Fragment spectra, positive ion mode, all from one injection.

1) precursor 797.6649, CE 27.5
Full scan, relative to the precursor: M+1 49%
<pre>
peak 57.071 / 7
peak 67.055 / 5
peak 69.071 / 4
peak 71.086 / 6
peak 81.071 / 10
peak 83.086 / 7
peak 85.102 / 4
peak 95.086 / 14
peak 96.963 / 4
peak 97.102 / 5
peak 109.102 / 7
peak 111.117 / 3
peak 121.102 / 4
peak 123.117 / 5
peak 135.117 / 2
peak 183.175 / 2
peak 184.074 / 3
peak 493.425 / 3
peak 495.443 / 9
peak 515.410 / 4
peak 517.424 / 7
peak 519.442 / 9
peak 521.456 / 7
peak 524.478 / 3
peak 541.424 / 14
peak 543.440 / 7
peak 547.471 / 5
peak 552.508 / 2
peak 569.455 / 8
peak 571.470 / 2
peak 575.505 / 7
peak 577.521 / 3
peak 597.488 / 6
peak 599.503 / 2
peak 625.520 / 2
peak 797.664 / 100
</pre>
Ion formula probably C49H90NaO6+. It comes off at 18.8 min.
Peak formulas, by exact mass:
- m/z 57.071 C4H9+
- m/z 67.055 C5H7+
- m/z 69.071 C5H9+
- m/z 71.086 C5H11+
- m/z 81.071 C6H9+
- m/z 83.086 C6H11+
- m/z 85.102 C6H13+
- m/z 95.086 C7H11+
- m/z 97.102 C7H13+
- m/z 109.102 C8H13+
- m/z 111.117 C8H15+
- m/z 121.102 C9H13+
- m/z 123.117 C9H15+
- m/z 135.117 C10H15+
- m/z 183.175 C12H23O+
- m/z 184.074 C9H12O4+•
- m/z 495.443 C31H59O4+
- m/z 517.424 C31H58NaO4+
- m/z 519.442 C33H59O4+
- m/z 541.424 C33H58NaO4+
- m/z 543.440 C33H60NaO4+
- m/z 547.471 C33H64NaO4+
- m/z 569.455 C35H62NaO4+
- m/z 571.470 C35H64NaO4+
- m/z 575.505 C37H67O4+
- m/z 577.521 C37H69O4+
- m/z 597.488 C37H66NaO4+
- m/z 625.520 C39H70NaO4+
- m/z 797.664 C49H90NaO6+ (precursor)

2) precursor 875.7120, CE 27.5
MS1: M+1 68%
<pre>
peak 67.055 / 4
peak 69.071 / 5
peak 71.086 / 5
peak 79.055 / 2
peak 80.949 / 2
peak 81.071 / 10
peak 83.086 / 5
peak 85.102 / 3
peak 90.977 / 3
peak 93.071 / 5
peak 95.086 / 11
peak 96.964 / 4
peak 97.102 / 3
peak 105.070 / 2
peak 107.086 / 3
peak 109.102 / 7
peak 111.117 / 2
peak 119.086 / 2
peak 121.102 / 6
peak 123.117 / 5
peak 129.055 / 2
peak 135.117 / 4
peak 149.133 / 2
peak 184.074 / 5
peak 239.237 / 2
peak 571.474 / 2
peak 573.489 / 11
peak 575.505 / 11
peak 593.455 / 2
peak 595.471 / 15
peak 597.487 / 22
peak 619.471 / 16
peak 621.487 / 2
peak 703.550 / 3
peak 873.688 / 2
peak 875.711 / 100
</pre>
Ion C55H96NaO6+, likely [M+Na]+ of C55H96O6; structure open. Class: Glycerolipids. It comes off at 19.1 min.
Peak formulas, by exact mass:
- m/z 67.055 C5H7+
- m/z 69.071 C5H9+
- m/z 71.086 C5H11+
- m/z 79.055 C6H7+
- m/z 81.071 C6H9+
- m/z 83.086 C6H11+
- m/z 85.102 C6H13+
- m/z 93.071 C7H9+
- m/z 95.086 C7H11+
- m/z 97.102 C7H13+
- m/z 105.070 C8H9+
- m/z 107.086 C8H11+
- m/z 109.102 C8H13+
- m/z 111.117 C8H15+
- m/z 119.086 C9H11+
- m/z 121.102 C9H13+
- m/z 123.117 C9H15+
- m/z 129.055 C6H9O3+
- m/z 135.117 C10H15+
- m/z 149.133 C11H17+
- m/z 184.074 C9H12O4+•
- m/z 239.237 C16H31O+
- m/z 571.474 C37H63O4+
- m/z 575.505 C37H67O4+
- m/z 593.455 C37H62NaO4+
- m/z 595.471 C37H64NaO4+
- m/z 597.487 C37H66NaO4+
- m/z 619.471 C39H64NaO4+
- m/z 621.487 C39H66NaO4+
- m/z 875.711 C55H96NaO6+ (precursor)

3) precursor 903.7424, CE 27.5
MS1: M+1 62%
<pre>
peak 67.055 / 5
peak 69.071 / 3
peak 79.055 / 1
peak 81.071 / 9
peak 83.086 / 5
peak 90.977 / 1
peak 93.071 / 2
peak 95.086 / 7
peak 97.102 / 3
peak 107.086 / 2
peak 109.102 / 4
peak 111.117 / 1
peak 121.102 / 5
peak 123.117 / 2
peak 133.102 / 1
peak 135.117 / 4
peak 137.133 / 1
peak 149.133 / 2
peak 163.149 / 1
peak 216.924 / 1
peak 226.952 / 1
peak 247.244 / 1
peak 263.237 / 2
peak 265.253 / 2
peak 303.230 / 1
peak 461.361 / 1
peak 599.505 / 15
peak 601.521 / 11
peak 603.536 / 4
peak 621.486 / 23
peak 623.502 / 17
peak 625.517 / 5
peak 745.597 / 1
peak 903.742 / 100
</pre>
Ion C57H100NaO6+, likely [M+Na]+ of C57H100O6; structure open. Class: Glycerolipids. It comes off at 19.8 min.
Peak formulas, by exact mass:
- m/z 67.055 C5H7+
- m/z 69.071 C5H9+
- m/z 79.055 C6H7+
- m/z 81.071 C6H9+
- m/z 83.086 C6H11+
- m/z 93.071 C7H9+
- m/z 95.086 C7H11+
- m/z 97.102 C7H13+
- m/z 107.086 C8H11+
- m/z 109.102 C8H13+
- m/z 111.117 C8H15+
- m/z 121.102 C9H13+
- m/z 123.117 C9H15+
- m/z 133.102 C10H13+
- m/z 135.117 C10H15+
- m/z 137.133 C10H17+
- m/z 149.133 C11H17+
- m/z 163.149 C12H19+
- m/z 247.244 C18H31+
- m/z 263.237 C18H31O+
- m/z 265.253 C18H33O+
- m/z 303.230 C18H32NaO2+
- m/z 461.361 C27H50NaO4+
- m/z 599.505 C39H67O4+
- m/z 601.521 C39H69O4+
- m/z 603.536 C39H71O4+
- m/z 621.486 C39H66NaO4+
- m/z 623.502 C39H68NaO4+
- m/z 625.517 C39H70NaO4+
- m/z 903.742 C57H100NaO6+ (precursor)

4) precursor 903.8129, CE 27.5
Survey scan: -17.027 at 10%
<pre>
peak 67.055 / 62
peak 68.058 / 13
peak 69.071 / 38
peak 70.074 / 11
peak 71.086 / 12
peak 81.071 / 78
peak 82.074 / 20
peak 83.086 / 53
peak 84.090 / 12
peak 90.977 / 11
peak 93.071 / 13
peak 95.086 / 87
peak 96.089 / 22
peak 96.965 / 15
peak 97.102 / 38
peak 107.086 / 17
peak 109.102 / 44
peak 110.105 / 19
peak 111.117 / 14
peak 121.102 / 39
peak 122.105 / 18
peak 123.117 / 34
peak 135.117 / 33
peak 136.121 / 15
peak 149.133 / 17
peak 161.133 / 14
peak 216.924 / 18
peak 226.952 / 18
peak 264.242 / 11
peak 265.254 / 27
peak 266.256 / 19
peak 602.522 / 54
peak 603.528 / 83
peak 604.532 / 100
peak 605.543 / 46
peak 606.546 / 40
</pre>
Ion formula C56H107N2O6+; adduct and structure open. Another ion of the same compound would help confirm this. It comes off at 20.7 min.
Peak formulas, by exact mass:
- m/z 67.055 C5H7+
- m/z 69.071 C5H9+
- m/z 71.086 C5H11+
- m/z 81.071 C6H9+
- m/z 83.086 C6H11+
- m/z 93.071 C7H9+
- m/z 95.086 C7H11+
- m/z 97.102 C7H13+
- m/z 107.086 C8H11+
- m/z 109.102 C8H13+
- m/z 111.117 C8H15+
- m/z 121.102 C9H13+
- m/z 123.117 C9H15+
- m/z 135.117 C10H15+
- m/z 149.133 C11H17+
- m/z 161.133 C12H17+
- m/z 265.254 C18H33O+
- m/z 604.532 C38H70NO4+
- m/z 606.546 C38H72NO4+

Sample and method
Species: Homo sapiens
MS platform: Thermo Q Exactive Orbitrap
This injection: clinical group: healthy; material: adipose tissue; extract: acetonitrile phase (polar lipids); chromatography: Reversed phase; Thermo Accucore C18 (150 x 2.1mm,2.6um); sample source: Abdominal WAT
Dataset: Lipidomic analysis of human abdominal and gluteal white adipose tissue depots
